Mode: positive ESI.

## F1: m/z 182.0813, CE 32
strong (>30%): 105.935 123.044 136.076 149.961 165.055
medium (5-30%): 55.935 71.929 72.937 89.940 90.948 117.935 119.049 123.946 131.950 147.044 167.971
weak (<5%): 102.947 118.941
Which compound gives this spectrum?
[M+H]+ of C9H11NO3: Tyrosine, NC(Cc1ccc(O)cc1)C(=O)O. RT = 183 s.
Candidates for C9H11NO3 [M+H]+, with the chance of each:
  Tyrosine, NC(Cc1ccc(O)cc1)C(=O)O 99%
  other 1%

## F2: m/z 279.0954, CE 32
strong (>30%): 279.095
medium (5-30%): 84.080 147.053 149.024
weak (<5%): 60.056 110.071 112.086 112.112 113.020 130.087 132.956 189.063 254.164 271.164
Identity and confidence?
Composition C11H16N2NaO5+; not identified further. RT = 174 s.
Candidates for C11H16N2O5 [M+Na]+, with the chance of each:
  1-(beta-Ribofuranosyl)-1,4-dihydronicotinamide, NC(=O)C1=CN(C2OC(CO)C(O)C2O)C=CC1 41%
  O=C(NC1OC(CO)C(O)C1O)C1C=CC=NC1 11%
  C=C1NC(=O)C(C)=CN1C1OC(CO)C(O)C1O 8%
  C=C1NC(=O)N(C)C=C1C1OC(CO)C(O)C1O 3%
  other 37%

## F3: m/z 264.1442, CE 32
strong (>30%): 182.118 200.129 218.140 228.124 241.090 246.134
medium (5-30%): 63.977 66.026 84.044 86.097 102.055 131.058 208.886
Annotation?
C11H22NO6+; most likely C11H21NO6 as [M+H]+. No structure assigned. RT = 182 s.
Candidates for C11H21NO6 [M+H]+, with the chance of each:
  CC(C)CC(NCC(=O)C(O)C(O)CO)C(=O)O 19%
  CC(C)CC(NCC1(O)OCC(O)C1O)C(=O)O (in silico) 11%
  CCC(C)C(NCC(=O)C(O)C(O)CO)C(=O)O 4%
  other 66%

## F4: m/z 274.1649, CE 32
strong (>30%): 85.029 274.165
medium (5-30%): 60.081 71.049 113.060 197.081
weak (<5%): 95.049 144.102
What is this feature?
Level 3: CAR 6:1;O | C13H23NO5 | [M+H]+. The places of the oxygens and of any double bond are not determined. RT = 190 s

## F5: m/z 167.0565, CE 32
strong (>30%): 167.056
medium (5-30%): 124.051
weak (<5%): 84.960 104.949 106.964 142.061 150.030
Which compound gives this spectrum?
C6H7N4O2+; most likely C6H6N4O2 as [M+H]+. No structure assigned. RT = 186 s.
Candidates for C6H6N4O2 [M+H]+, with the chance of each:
  7-methylxanthine, Cn1cnc2nc(O)nc(O)c21 25%
  8-Methylxanthine, Cc1nc2[nH]c(=O)[nH]c(=O)c2[nH]1 9%
  9-Methylxanthine, Cn1cnc2c(=O)[nH]c(=O)[nH]c21 5%
  5-amino-3-methylimidazo[4,5-d][1,3]oxazin-7-one, Cn1cnc2c(=O)oc(N)nc21 3%
  other 58%

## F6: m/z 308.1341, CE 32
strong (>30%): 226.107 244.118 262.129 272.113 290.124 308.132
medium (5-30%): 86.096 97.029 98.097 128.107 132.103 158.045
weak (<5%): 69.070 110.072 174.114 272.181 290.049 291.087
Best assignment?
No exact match. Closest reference: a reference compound, CC(C)CC(NC(C=O)C(O)C(O)C(O)CO)C(=O)O ([M+H]+ 294.1547), shifted by +13.9793 (+O -H2). Ion C12H22NO8+, neutral C12H21NO8. The formula is firmer than the structure. RT = 181 s

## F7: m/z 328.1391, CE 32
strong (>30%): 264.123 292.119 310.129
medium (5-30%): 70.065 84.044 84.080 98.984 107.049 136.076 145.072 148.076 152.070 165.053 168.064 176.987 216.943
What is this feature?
Main product ions: 310.129 C15H20NO6+, 292.119 C15H18NO5+, 264.123 C14H18NO4+, 84.044 C4H6NO+. C15H22NO7+; most likely C15H21NO7 as [M+H]+. No structure assigned. RT = 193 s

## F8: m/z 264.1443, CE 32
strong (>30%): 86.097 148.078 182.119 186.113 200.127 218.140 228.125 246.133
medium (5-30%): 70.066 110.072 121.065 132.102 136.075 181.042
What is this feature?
C11H22NO6+; most likely C11H21NO6 as [M+H]+. No structure assigned. Likely class: Carboxylic acids and derivatives. RT = 187 s

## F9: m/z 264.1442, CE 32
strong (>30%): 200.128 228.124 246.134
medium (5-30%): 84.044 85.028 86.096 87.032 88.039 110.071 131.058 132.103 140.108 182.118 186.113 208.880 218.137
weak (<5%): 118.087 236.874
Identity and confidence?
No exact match. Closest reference: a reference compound, CC(C)CC(NC(C=O)C(O)C(O)C(O)CO)C(=O)O ([M+H]+ 294.1547), shifted by -30.0106 (-CH2O). Formula C11H21NO6, [M+H]+. Treat the relationship as a lead only. RT = 177 s

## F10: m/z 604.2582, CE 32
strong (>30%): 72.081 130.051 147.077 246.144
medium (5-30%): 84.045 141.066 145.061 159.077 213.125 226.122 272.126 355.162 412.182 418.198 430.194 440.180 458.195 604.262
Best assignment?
Peaks explained: 430.194 C17H28N5O8+, 418.198 C21H28N3O6+, 246.144 C10H20N3O4+, 147.077 C5H11N2O3+, 130.051 C5H8NO3+, 72.081 C4H10N+. C23H38N7O12+; most likely C23H37N7O12 as [M+H]+. No structure assigned. RT = 184 s

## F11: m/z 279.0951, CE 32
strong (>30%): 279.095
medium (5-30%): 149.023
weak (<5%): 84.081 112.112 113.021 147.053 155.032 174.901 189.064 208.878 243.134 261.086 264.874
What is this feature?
C11H16N2NaO5+; most likely C11H16N2O5 as [M+Na]+. No structure assigned. RT = 182 s.
Candidates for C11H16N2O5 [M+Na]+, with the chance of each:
  1-(beta-Ribofuranosyl)-1,4-dihydronicotinamide, NC(=O)C1=CN(C2OC(CO)C(O)C2O)C=CC1 34%
  O=C(NC1OC(CO)C(O)C1O)C1C=NC=CC1 16%
  NC(=O)C1(C2OC(CO)C(O)C2O)C=CC=CN1 12%
  other 38%

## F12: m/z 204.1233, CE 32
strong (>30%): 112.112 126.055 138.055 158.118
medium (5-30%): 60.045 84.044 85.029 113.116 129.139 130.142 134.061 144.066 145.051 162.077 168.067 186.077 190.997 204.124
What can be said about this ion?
Composition C9H18NO4+; not identified further. RT = 192 s

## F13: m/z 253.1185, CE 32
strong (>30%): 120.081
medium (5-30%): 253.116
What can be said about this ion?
Composition C12H17N2O4+; not identified further. RT = 190 s.
Candidates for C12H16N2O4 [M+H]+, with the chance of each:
  H-Phe-Ser-OH, NC(Cc1ccccc1)C(=O)NC(CO)C(=O)O 48%
  Ser-phe, NC(CO)C(=O)NC(Cc1ccccc1)C(=O)O 3%
  other 49%

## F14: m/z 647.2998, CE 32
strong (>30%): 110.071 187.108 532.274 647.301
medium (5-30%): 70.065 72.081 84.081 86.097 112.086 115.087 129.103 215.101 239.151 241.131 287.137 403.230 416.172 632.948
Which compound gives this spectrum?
Assigned ions: 187.108 C8H15N2O3+, 129.103 C6H13N2O+, 110.071 C5H8N3+, 84.081 C5H10N+, 72.081 C4H10N+, 70.065 C4H8N+. C25H43N8O12+; most likely C25H42N8O12 as [M+H]+. No structure assigned. RT = 188 s.
Candidates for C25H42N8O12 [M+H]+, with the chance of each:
  CC(C)C(NC(=O)C(N)CC(=O)O)C(=O)NC(CCCNC(=N)N)C(=O)NC(CCC(=O)O)C(=O)NC(CCC(=O)O)C(=O)O (in silico) 20%
  other 80%

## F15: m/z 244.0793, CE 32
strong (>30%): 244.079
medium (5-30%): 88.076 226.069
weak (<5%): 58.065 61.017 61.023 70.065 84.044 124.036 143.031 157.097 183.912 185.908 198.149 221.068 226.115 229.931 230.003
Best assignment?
Assigned ions: 226.069 C8H13NNaO5+, 88.076 C4H10NO+. C8H15NNaO6+; most likely C8H15NO6 as [M+Na]+. No structure assigned. Likely class: Organooxygen compounds. RT = 182 s.
Candidates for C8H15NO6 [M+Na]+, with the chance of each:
  N-acetylglucosamine, CC(=O)NC1C(O)OC(CO)C(O)C1O 10%
  other 90%

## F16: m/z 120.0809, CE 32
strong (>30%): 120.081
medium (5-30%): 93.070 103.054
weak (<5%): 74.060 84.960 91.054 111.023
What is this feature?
Fragments: 103.054 C8H7+, 93.070 C7H9+, 91.054 C7H7+. Composition C8H10N+; not identified further. Possibly formed in the source. RT = 176 s

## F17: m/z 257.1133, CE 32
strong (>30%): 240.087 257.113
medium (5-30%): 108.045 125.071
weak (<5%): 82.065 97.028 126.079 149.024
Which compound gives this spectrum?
Composition C11H17N2O5+; not identified further. RT = 173 s

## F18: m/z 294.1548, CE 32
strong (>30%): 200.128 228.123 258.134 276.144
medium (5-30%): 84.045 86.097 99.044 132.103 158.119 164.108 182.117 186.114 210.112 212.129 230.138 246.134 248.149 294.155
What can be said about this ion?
Assigned ions: 276.144 C12H22NO6+, 258.134 C12H20NO5+, 228.123 C11H18NO4+, 200.128 C10H18NO3+. C12H24NO7+; most likely C12H23NO7 as [M+H]+. No structure assigned. RT = 194 s

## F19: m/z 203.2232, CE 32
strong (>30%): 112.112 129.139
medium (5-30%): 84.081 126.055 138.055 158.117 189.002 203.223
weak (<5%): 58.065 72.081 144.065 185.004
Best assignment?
Fragment formulas: 129.139 C7H17N2+, 84.081 C5H10N+. C10H26N4, seen as [M+H]+. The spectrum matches Spermine, C(CCNCCCN)CNCCCN (MSI level 2). RT = 182 s

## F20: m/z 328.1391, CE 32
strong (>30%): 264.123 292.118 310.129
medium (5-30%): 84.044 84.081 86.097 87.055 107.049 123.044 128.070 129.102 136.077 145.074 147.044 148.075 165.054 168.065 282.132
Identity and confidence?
C15H22NO7+; most likely C15H21NO7 as [M+H]+. No structure assigned. RT = 184 s

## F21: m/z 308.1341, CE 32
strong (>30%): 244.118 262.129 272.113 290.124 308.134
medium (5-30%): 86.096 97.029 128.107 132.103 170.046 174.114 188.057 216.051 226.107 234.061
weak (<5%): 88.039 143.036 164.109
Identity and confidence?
Fragment formulas: 290.124 C12H20NO7+, 272.113 C12H18NO6+, 262.129 C11H20NO6+, 244.118 C11H18NO5+, 226.107 C11H16NO4+, 86.096 C5H12N+. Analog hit: a known compound | CC(C)CC(NC(C=O)C(O)C(O)C(O)CO)C(=O)O | [M+H]+ | delta +13.9793 | +O -H2. Likely C12H21NO8, observed as [M+H]+. Reads as CH2 oxidized to a carbonyl. The link is tentative. RT = 189 s

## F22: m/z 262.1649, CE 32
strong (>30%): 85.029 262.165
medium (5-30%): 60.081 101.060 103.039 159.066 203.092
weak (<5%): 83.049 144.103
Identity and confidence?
Level 3: CAR 5:0;O | C12H23NO5 | [M+H]+. RT = 173 s

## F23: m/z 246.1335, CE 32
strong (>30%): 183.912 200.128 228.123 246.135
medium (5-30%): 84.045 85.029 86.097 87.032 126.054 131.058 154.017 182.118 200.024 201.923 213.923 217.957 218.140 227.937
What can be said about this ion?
Composition C11H20NO5+; not identified further. RT = 174 s

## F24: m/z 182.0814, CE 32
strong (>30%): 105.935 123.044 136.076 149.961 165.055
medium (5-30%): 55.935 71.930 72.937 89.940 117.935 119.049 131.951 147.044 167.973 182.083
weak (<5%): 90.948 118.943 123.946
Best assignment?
[M+H]+ of C9H11NO3: Tyrosine, NC(Cc1ccc(O)cc1)C(=O)O. RT = 174 s.
Candidates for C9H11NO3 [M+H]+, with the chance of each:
  Tyrosine, NC(Cc1ccc(O)cc1)C(=O)O 100%
  other 0%

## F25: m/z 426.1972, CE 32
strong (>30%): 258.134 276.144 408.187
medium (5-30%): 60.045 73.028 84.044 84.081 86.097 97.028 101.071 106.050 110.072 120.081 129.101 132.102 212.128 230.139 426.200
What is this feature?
C17H32NO11+; most likely C17H31NO11 as [M+H]+. No structure assigned. RT = 191 s

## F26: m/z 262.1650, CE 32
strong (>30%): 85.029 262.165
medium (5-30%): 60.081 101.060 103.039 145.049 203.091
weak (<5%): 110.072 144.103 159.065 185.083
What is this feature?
[M+H]+ of CAR 5:0;O, C12H23NO5 (rule-based lipid annotation). The places of the oxygens and of any double bond are not determined. RT = 177 s

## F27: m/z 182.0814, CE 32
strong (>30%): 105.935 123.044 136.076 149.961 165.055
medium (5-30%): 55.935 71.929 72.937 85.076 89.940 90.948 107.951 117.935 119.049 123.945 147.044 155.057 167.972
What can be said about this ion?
Peaks explained: 165.055 C9H9O3+, 136.076 C8H10NO+. [M+H]+ of C9H11NO3: Tyrosine, NC(Cc1ccc(O)cc1)C(=O)O. Likely class: Carboxylic acids and derivatives. RT = 188 s.
Candidates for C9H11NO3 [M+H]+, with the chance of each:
  Tyrosine, NC(Cc1ccc(O)cc1)C(=O)O 98%
  other 2%

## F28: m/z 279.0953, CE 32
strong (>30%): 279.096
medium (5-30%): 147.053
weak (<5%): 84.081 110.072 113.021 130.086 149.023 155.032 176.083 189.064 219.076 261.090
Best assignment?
Assigned ions: 189.064 C8H10N2NaO2+, 149.023 C8H5O3+, 147.053 C6H8N2NaO+. C11H16N2NaO5+; most likely C11H16N2O5 as [M+Na]+. No structure assigned. RT = 177 s.
Candidates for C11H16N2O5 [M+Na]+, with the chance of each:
  1-(beta-Ribofuranosyl)-1,4-dihydronicotinamide, NC(=O)C1=CN(C2OC(CO)C(O)C2O)C=CC1 34%
  O=C(NC1OC(CO)C(O)C1O)C1C=NC=CC1 16%
  NC(=O)C1(C2OC(CO)C(O)C2O)C=CC=CN1 12%
  other 38%

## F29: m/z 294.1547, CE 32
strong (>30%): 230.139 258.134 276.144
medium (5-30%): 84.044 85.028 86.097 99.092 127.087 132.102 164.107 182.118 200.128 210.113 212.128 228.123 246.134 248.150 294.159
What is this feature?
C12H24NO7+; most likely C12H23NO7 as [M+H]+. No structure assigned. RT = 185 s.
Candidates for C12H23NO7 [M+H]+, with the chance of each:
  CCC(C)C(NC(C=O)C(O)C(O)C(O)CO)C(=O)O (in silico) 13%
  CC(C)CC(NC(C=O)C(O)C(O)C(O)CO)C(=O)O 13%
  other 74%

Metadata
Sample origin: Homo sapiens
MS platform: Thermo Q Exactive HF-X Orbitrap
Preparation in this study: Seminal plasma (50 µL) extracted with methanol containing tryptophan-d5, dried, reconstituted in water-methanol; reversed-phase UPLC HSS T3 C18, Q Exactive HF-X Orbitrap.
Birth outcome: Live birth
Clinical group: low semen quality
Material: seminal plasma
Sample: seminal quality: LSQ
Data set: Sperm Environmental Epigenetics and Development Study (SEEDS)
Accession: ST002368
